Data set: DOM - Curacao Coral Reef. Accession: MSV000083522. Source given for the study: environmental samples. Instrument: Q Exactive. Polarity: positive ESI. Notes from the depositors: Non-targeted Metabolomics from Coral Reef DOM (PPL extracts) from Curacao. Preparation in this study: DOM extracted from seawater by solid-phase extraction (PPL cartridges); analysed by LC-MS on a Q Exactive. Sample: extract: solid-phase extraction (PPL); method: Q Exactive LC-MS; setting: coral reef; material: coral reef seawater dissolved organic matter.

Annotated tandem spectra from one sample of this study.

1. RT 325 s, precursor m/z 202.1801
strong (>30%): 202.180 [precursor] 170.154 [C10H20NO+ (CH4O lost)]
medium (5-30%): 135.117 [C10H15+ (CH9NO2 lost)] 170.118 129.055 114.055 167.107 107.086 [C8H11+ (C3H13NO2 lost)] 97.065 [C6H9O+] 101.060 [C5H9O2+] 153.127 [C10H17O+ (CH7NO lost)] 93.070 [C7H9+] 128.107 [C7H14NO+ (C4H10O lost)] 83.086 [C6H11+] 174.091 95.086 [C7H11+] 142.122 [C8H16NO+ (C3H8O lost)] 111.080 [C7H11O+ (C4H13NO lost)]
What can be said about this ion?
Likely formula C11H23NO2 ([M+H]+, ion C11H24NO2+).

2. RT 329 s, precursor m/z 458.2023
strong (>30%): 117.055 [C5H9O3+] 87.044 [C4H7O2+] 423.169 391.139 [C20H23O8+ (CH9NO2 lost)] 405.154 [C21H25O8+ (2 H2O + NH3 lost)] 345.133 [C19H21O6+] 377.162 363.144 [C19H23O7+ (C2H9NO3 lost)]
medium (5-30%): 409.153 327.123 [C19H19O5+] 127.075 [C7H11O2+] 157.086 [C8H13O3+] 373.128 [C20H21O7+ (CH11NO3 lost)] 285.112 303.123 89.060 [C4H9O2+] 299.128 [C18H19O4+] 317.139 [C18H21O5+]
Identity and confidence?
Likely formula C21H28O10 ([M+NH4]+, ion C21H32NO10+).

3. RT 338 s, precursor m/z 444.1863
strong (>30%): 117.055 [C5H9O3+] 89.060 [C4H9O2+] 409.144 99.080 [C6H11O+] 133.086 [C6H13O3+] 349.128 [C18H21O7+ (C2H9NO3 lost)] 377.120 363.144 [C19H23O7+ (CH7NO3 lost)] 143.107 [C8H15O2+] 331.117 [C18H19O6+]
medium (5-30%): 395.130 391.133 271.097 289.107 317.101 [C17H17O6+] 303.123 [C17H19O5+] 381.155 [C19H25O8+ (CH5NO2 lost)] 285.112 [C17H17O4+]
Best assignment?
Likely formula C20H26O10 ([M+NH4]+, ion C20H30NO10+).

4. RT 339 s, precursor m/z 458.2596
strong (>30%): 117.055 [C5H9O3+] 99.044 [C5H7O2+] 87.044 [C4H7O2+]
medium (5-30%): 131.070 [C6H11O3+] 423.168 161.081 [C7H13O4+] 458.260 [precursor] 363.144 405.153 345.134 391.141 377.162 89.060 [C4H9O2+] 175.097 [C8H15O4+] 373.129
weak (<5%): 127.075 [C7H11O2+] 331.118 409.154
Identity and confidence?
Likely formula C19H36O11 ([M+NH4]+, ion C19H40NO11+). Likely class: Carboxylic acids and derivatives.
Chance of each structure for C19H36O11 [M+NH4]+: COC(=O)CCOCCOCCOCCOCCOCCOCCOCCC(=O)O, p=0.22 | COC(=O)CCOCCOCCOCCOCCOCCOCCOCC(=O)OC, p=0.14 | none of these, p=0.64

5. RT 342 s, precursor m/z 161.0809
strong (>30%): 115.075 [C6H11O2+ (CH2O2 lost)] 111.044 [C6H7O2+ (CH6O2 lost)] 129.055 [C6H9O3+ (CH4O lost)]
medium (5-30%): 83.049 [C5H7O+ (C2H6O3 lost)] 143.070 [C7H11O3+ (H2O lost)] 101.060 [C5H9O2+ (C2H4O2 lost)] 97.065 [C6H9O+ (CH2O2 + H2O lost)] 161.081 [precursor]
weak (<5%): 133.065 123.044 105.070 133.101
Identity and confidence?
Ion formula C7H13O4+; adduct and structure open. Possibly formed in the source.

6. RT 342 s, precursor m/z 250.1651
strong (>30%): 161.081 [C7H13O4+ (C4H11NO lost)] 143.070 111.044 [C6H7O2+]
medium (5-30%): 115.075 [C6H11O2+] 129.055 [C6H9O3+]
weak (<5%): 83.049 [C5H7O+] 97.065 [C6H9O+] 173.081 101.060 218.081 232.097 113.060
Best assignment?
Likely formula C11H20O5 ([M+NH4]+, ion C11H24NO5+).
Chance of each structure for C11H20O5 [M+NH4]+: 7-(4-hydroxybutoxy)-7-oxoheptanoic acid, O=C(O)CCCCCC(=O)OCCCCO, p=0.11 | 6-O-(4-hydroxybutyl) 1-O-methyl hexanedioate, COC(=O)CCCCC(=O)OCCCCO, p=0.08 | none of these, p=0.81

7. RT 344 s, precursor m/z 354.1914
strong (>30%): 354.191 [precursor] 294.170 [C16H24NO4+ (C2H4O2 lost)] 88.039 [C3H6NO2+] 95.086 [C7H11+]
medium (5-30%): 202.122 [C13H16NO+] 80.050 [C5H6N+] 262.144 [C15H20NO3+ (C3H8O3 lost)] 234.149 [C14H20NO2+] 175.112 [C12H15O+] 203.106 [C13H15O2+] 166.086 [C9H12NO2+] 89.060 [C4H9O2+] 140.071 [C7H10NO2+] 161.096 [C11H13O+] 205.122 [C13H17O2+] 230.118 119.085 [C9H11+] 157.101 [C12H13+]
Which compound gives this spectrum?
Likely formula C18H27NO6 ([M+H]+, ion C18H28NO6+).
Chance of each structure for C18H27NO6 [M+H]+: COC(=O)CC1C(C(C)=CC=CC(C)C(=O)OC)CNC1C(=O)OC (in silico), p=0.14 | none of these, p=0.86

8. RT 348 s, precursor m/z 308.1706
strong (>30%): 101.060 [C5H9O2+] 87.044 [C4H7O2+] 83.049 [C5H7O+] 157.050 [C7H9O4+] 105.055 [C4H9O3+]
medium (5-30%): 276.123 187.096 [C9H15O4+] 169.086 [C9H13O3+] 173.081 [C8H13O4+] 155.070 [C8H11O3+] 191.092 [C8H15O5+] 248.128 205.107 [C9H17O5+] 290.141 143.034 [C6H7O4+] 189.076 [C8H13O5+] 230.117 119.070 [C5H11O3+]
Identity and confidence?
Likely formula C13H22O7 ([M+NH4]+, ion C13H26NO7+).

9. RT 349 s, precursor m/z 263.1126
strong (>30%): 157.049 [C7H9O4+]
medium (5-30%): 143.034 [C6H7O4+] 133.049 [C5H9O4+] 129.018 [C5H5O4+] 105.018 [C3H5O4+] 101.023 [C4H5O3+]
weak (<5%): 115.039 [C5H7O3+] 139.003 189.076 119.034
What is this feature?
Likely formula C11H18O7 ([M+H]+, ion C11H19O7+).

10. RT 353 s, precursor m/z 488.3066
strong (>30%): 89.060 [C4H9O2+] 133.086 [C6H13O3+] 99.080 [C6H11O+] 117.055 [C5H9O3+] 143.107 [C8H15O2+] 81.070 [C6H9+]
medium (5-30%): 171.102 [C9H15O3+] 87.044 [C4H7O2+] 177.112 [C8H17O4+] 187.133 [C10H19O3+] 471.281 [C21H43O11+ (NH3 lost)] 375.143 343.117 113.096 [C7H13O+] 453.176 333.133 421.153 435.161
What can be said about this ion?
Likely formula C21H42O11 ([M+NH4]+, ion C21H46NO11+).

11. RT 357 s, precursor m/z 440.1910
strong (>30%): 99.044 [C5H7O2+] 405.150 345.133 [C19H21O6+ (C2H9NO3 lost)] 423.163 373.128 [C20H21O7+ (CH9NO2 lost)] 327.122 [C19H19O5+] 299.128 [C18H19O4+] 391.138 [C20H23O8+ (CH7NO lost)] 377.160 [C20H25O7+ (CH5NO2 lost)] 387.138 359.149 [C20H23O6+ (CH7NO3 lost)]
medium (5-30%): 363.143 [C19H23O7+ (C2H7NO2 lost)] 405.193 257.117 [C16H17O3+] 285.113 271.133 [C17H19O3+] 313.107 [C18H17O5+] 303.123 [C17H19O5+]
What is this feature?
Likely formula C21H26O9 ([M+NH4]+, ion C21H30NO9+).

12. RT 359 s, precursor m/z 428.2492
strong (>30%): 117.055 [C5H9O3+] 101.060 [C5H9O2+]
medium (5-30%): 161.081 [C7H13O4+] 89.060 [C4H9O2+]
weak (<5%): 87.044 [C4H7O2+] 428.245 [precursor] 133.086 393.152 333.133 361.128
Best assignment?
Likely formula C18H34O10 ([M+NH4]+, ion C18H38NO10+).
Chance of each structure for C18H34O10 [M+NH4]+: COC(=O)COCCOCCOCCOCCOCCOCCOCC(C)=O (in silico), p=0.07 | CCOC(=O)CCOCCOCCOCCOCCOCCOCC(=O)OC, p=0.06 | none of these, p=0.87

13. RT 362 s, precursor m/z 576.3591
strong (>30%): 117.055 [C5H9O3+] 89.060 [C4H9O2+] 133.086 [C6H13O3+]
medium (5-30%): 99.080 [C6H11O+] 177.112 [C8H17O4+] 559.332 [C25H51O13+ (NH3 lost)] 87.044 [C4H7O2+] 161.081 [C7H13O4+] 81.070 [C6H9+] 143.107 [C8H15O2+]
weak (<5%): 187.133 [C10H19O3+] 283.176 131.070 239.148 179.091 327.200 103.039
Best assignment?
Likely formula C25H50O13 ([M+NH4]+, ion C25H54NO13+).

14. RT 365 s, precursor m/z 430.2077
strong (>30%): 335.149 [C18H23O6+ (C2H9NO3 lost)] 395.171 [C20H27O8+ (H2O + NH3 lost)] 317.138 [C18H21O5+] 363.144 [C19H23O7+ (CH9NO2 lost)] 335.112 [C17H19O7+ (C3H13NO2 lost)] 275.128 381.156 303.123 [C17H19O5+] 257.117 345.133 [C19H21O6+ (CH11NO3 lost)] 395.131 289.143 [C17H21O4+] 243.102 285.112 [C17H17O4+] 377.160 [C20H25O7+ (2 H2O + NH3 lost)] 289.107 307.118 381.117
What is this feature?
Likely formula C20H28O9 ([M+NH4]+, ion C20H32NO9+).

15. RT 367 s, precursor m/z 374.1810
strong (>30%): 339.144 [C17H23O7+ (H2O + NH3 lost)] 279.123 [C15H19O5+ (C2H9NO3 lost)] 307.117 [C16H19O6+ (CH9NO2 lost)] 325.128 [C16H21O7+ (CH7NO lost)] 261.112 [C15H17O4+] 247.097 [C14H15O4+] 219.102 233.117 [C14H17O3+] 357.154 [C17H25O8+ (NH3 lost)] 321.133 [C17H21O6+ (2 H2O + NH3 lost)] 311.149 [C16H23O6+ (CH5NO2 lost)] 293.138 [C16H21O5+ (CH7NO3 lost)] 265.107 [C14H17O5+] 289.107 [C16H17O5+ (CH11NO3 lost)] 297.133 [C15H21O6+ (C2H7NO2 lost)] 201.091 [C13H13O2+] 191.107 [C12H15O2+]
medium (5-30%): 205.086 [C12H13O3+]
What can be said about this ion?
Likely formula C17H24O8 ([M+NH4]+, ion C17H28NO8+).

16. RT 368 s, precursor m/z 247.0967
strong (>30%): 113.060 [C6H9O2+] 187.075 [C12H11O2+ (C2H4O2 lost)] 135.080 [C9H11O+] 247.097 [precursor] 159.080 [C11H11O+ (C3H4O3 lost)] 215.070 [C13H11O3+ (CH4O lost)]
medium (5-30%): 188.083 [C12H12O2+•] 121.028 [C7H5O2+] 233.081 [C13H13O4+ (CH2 lost)] 219.102 [C13H15O3+ (CO lost)] 145.065 [C10H9O+] 131.085 [C10H11+] 153.055 [C8H9O3+ (C6H6O lost)] 107.049 [C7H7O+] 191.107 [C12H15O2+ (C2O2 lost)] 173.060 [C11H9O2+ (C3H6O2 lost)]
weak (<5%): 83.049 [C5H7O+] 117.091
What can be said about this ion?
Ion formula C14H15O4+; adduct and structure open.

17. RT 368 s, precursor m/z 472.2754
strong (>30%): 117.055 [C5H9O3+] 101.060 [C5H9O2+]
medium (5-30%): 161.081 [C7H13O4+] 89.060 [C4H9O2+] 87.044 [C4H7O2+]
weak (<5%): 133.086 377.163 359.149 437.189 405.159 419.170
Best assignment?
Likely formula C20H38O11 ([M+NH4]+, ion C20H42NO11+).

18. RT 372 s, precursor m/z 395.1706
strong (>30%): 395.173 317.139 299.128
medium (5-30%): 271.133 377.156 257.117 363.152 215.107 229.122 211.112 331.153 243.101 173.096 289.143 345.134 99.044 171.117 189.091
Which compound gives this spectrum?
No annotation.

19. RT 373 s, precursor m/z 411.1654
strong (>30%): 411.163 [precursor] 333.133 [C18H21O6+ (C2H6O3 lost)] 287.128 [C17H19O4+] 315.123 [C18H19O5+ (C2H8O4 lost)] 255.102 361.125 273.113 [C16H17O4+] 301.107 [C17H17O5+] 213.091 [C14H13O2+] 227.107 [C15H15O2+] 241.123 [C16H17O2+] 231.102 [C14H15O3+] 319.118 [C17H19O6+ (C3H8O3 lost)] 189.091 [C12H13O2+] 269.118 [C17H17O3+] 301.143 [C18H21O4+] 173.096 [C12H13O+] 245.117 [C15H17O3+]
Which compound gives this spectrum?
Likely formula C20H26O9 ([M+H]+, ion C20H27O9+).

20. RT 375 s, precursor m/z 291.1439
strong (>30%): 101.060 [C5H9O2+] 87.044 [C4H7O2+] 119.070 [C5H11O3+]
medium (5-30%): 155.070 [C8H11O3+] 173.081 [C8H13O4+]
weak (<5%): 105.055 [C4H9O3+] 205.107 187.096 231.100 171.116 231.138 273.149
Which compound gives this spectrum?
Likely formula C13H22O7 ([M+H]+, ion C13H23O7+).

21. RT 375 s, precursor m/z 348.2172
strong (>30%): 348.217 [precursor] 275.164 [C17H23O3+ (C3H7NO lost)]
medium (5-30%): 302.212 [C19H28NO2+ (CH2O2 lost)] 289.180 [C18H25O3+ (C2H5NO lost)] 180.102 [C10H14NO2+] 239.091 253.107 229.159 [C16H21O+] 185.132 [C14H17+] 221.081 [C12H13O4+] 299.113 123.080 [C8H11O+] 193.086 [C11H13O3+] 271.117 281.102 313.128 135.081 [C9H11O+] 157.101 [C12H13+]
What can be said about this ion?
Ion formula C20H30NO4+; adduct and structure open.

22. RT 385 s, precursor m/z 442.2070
strong (>30%): 407.170 [C21H27O8+ (H2O + NH3 lost)] 375.144 [C20H23O7+ (CH9NO2 lost)] 329.138 [C19H21O5+] 347.149 [C19H23O6+ (C2H9NO3 lost)] 379.178 287.128 135.080 [C9H11O+] 315.123 [C18H19O5+] 393.158 389.158 425.187 297.112 [C18H17O4+] 301.143 [C18H21O4+] 361.165 [C20H25O6+ (CH7NO3 lost)] 269.117 365.162 357.133 [C20H21O6+ (CH11NO3 lost)] 117.055 [C5H9O3+]
Best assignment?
Likely formula C21H28O9 ([M+NH4]+, ion C21H32NO9+).

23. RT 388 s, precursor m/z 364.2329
strong (>30%): 144.066 [C6H10NO3+] 126.055 [C6H8NO2+] 266.175 [C15H24NO3+ (C2H10O4 lost)]
medium (5-30%): 96.044 [C5H6NO+] 314.197 [C16H28NO5+ (CH6O2 lost)] 251.091 156.066 [C7H10NO3+] 174.076 [C7H12NO4+] 332.208 297.097 219.065 347.149 84.045 [C4H6NO+] 248.164 [C15H22NO2+] 296.186 [C16H26NO4+ (CH8O3 lost)] 135.117 [C10H15+] 332.150 329.141
Which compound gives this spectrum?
Likely formula C17H33NO7 ([M+H]+, ion C17H34NO7+).

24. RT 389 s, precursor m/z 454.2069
strong (>30%): 419.170 [C22H27O8+ (H2O + NH3 lost)] 387.145 359.149 [C20H23O6+ (C2H9NO3 lost)] 341.138 [C20H21O5+] 405.158 437.184 401.153 299.128 391.177 313.143 [C19H21O4+] 373.165 [C21H25O6+ (CH7NO3 lost)] 345.133 [C19H21O6+] 281.117 401.205 [C19H31NO8+•] 227.107 [C15H15O2+] 309.112 [C19H17O4+] 327.123 [C19H19O5+] 369.133 [C21H21O6+ (CH11NO3 lost)]
What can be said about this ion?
Ion formula C22H32NO9+; adduct and structure open.

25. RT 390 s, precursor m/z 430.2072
strong (>30%): 363.144 [C19H23O7+ (CH9NO2 lost)] 335.150 [C18H23O6+ (C2H9NO3 lost)] 395.172 317.139 [C18H21O5+] 303.123 [C17H19O5+] 381.155 257.118 275.128 285.112 [C17H17O4+] 345.133 [C19H21O6+ (CH11NO3 lost)] 377.160 [C20H25O7+ (2 H2O + NH3 lost)] 381.117 335.113 [C17H19O7+ (C3H13NO2 lost)] 321.134 [C17H21O6+] 289.144 [C17H21O4+] 243.102 261.112 349.166
What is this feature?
Likely formula C20H28O9 ([M+NH4]+, ion C20H32NO9+).

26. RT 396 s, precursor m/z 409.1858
strong (>30%): 409.189 [precursor] 313.143 [C19H21O4+ (C2H8O4 lost)] 331.154 [C19H23O5+ (C2H6O3 lost)] 359.150 [C20H23O6+ (CH6O2 lost)] 257.117 [C16H17O3+] 285.149 [C18H21O3+] 271.133 [C17H19O3+] 243.138 [C16H19O2+] 229.122 [C15H17O2+] 253.123 299.128 [C18H19O4+] 215.107 [C14H15O2+] 345.171 377.166 285.113 243.102 [C15H15O3+] 391.176 [C21H27O7+ (H2O lost)] 199.112 [C14H15O+]
Annotation?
Likely formula C21H28O8 ([M+H]+, ion C21H29O8+).

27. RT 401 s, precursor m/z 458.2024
strong (>30%): 363.144 [C19H23O7+ (C2H9NO3 lost)] 391.136 409.149 [C20H25O9+ (CH7NO lost)] 423.160 303.123 345.133 [C19H21O6+] 331.118 [C18H19O6+] 285.113 257.118 317.139 349.128 [C18H21O7+] 313.107 [C18H17O5+] 345.171 243.102 [C15H15O3+] 271.097 405.146 377.118 395.174
Annotation?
Likely formula C21H28O10 ([M+NH4]+, ion C21H32NO10+).

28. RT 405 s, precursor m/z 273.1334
strong (>30%): 171.102 [C9H15O3+] 103.039 [C4H7O3+] 143.107 [C8H15O2+]
medium (5-30%): 139.075 [C8H11O2+] 111.080 [C7H11O+] 135.080 [C9H11O+] 195.102 [C11H15O3+ (C2H6O3 lost)] 163.076 [C10H11O2+] 107.086 [C8H11+] 213.112 [C11H17O4+ (C2H4O2 lost)] 223.096 [C12H15O4+ (CH6O2 lost)] 181.087 [C10H13O3+ (C3H8O3 lost)] 167.107 [C10H15O2+] 241.107 [C12H17O5+ (CH4O lost)] 209.081 [C11H13O4+ (C2H8O2 lost)] 231.076 123.080 [C8H11O+] 93.070 [C7H9+]
Best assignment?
Ion formula C13H21O6+; adduct and structure open.

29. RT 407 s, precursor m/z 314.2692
strong (>30%): 314.270 [precursor] 296.258 [C18H34NO2+ (H2O lost)]
medium (5-30%): 265.108 279.123 219.102 297.133 278.248 [C18H32NO+ (2 H2O lost)] 279.159 191.107 237.113 247.097 251.128
weak (<5%): 177.091 297.170 205.085 173.096 159.081 205.122
What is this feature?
Likely formula C18H35NO3 ([M+H]+, ion C18H36NO3+).
